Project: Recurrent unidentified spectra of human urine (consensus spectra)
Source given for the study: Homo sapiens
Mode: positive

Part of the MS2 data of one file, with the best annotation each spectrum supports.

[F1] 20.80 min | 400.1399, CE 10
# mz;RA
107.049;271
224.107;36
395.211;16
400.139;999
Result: Level 4: C21H21NO7 | [M+H]+.

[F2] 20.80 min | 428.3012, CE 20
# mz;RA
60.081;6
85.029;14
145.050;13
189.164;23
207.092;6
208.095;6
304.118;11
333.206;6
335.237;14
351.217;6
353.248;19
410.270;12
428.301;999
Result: CAR 16:2;O2, C23H41NO6, [M+H]+; acylcarnitine by its class-specific fragments. Only the carbons, unsaturation and extra oxygens of the chain are known.

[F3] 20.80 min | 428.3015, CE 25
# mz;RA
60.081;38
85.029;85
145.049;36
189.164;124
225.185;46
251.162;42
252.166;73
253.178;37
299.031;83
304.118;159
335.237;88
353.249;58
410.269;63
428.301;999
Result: acylcarnitine; CAR 16:2;O2; C23H41NO6; [M+H]+.

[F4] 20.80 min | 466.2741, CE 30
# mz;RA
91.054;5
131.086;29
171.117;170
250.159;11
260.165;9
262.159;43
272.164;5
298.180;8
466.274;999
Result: Composition C32H36NO2+; not identified further. Confidence 0.97.
Structure candidates for C32H37NO3 [M+H-H2O]+, most likely first: CC(C)(C(=O)O)c1ccc(C(O)CCCN2CCC(=C(c3ccccc3)c3ccccc3)CC2)cc1, p=0.13; CC(C)(C(=O)O)c1ccc(C=CCCN2CCC(C(O)(c3ccccc3)c3ccccc3)CC2)cc1 (in silico), p=0.04; not listed, p=0.83

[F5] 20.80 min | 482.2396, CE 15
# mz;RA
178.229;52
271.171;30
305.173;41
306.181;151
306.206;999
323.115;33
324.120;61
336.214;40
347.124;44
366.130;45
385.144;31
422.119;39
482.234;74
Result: Composition C24H36NO9+; not identified further. This ion alone may not settle the call. Confidence 0.93.

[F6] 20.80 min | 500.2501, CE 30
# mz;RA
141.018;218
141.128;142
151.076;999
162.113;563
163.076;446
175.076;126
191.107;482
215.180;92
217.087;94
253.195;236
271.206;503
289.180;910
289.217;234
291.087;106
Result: Composition C24H38NO10+; not identified further. Confidence 0.99.

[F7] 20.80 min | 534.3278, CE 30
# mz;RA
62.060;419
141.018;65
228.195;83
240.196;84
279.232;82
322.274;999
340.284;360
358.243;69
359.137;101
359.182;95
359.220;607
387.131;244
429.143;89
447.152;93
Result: Composition C26H48NO10+; not identified further. Confidence 0.97.

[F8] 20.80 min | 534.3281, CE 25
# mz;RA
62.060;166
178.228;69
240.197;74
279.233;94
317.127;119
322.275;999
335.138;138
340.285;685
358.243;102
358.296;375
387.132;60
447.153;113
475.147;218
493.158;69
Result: Composition C26H48NO10+; not identified further. Confidence 0.97.
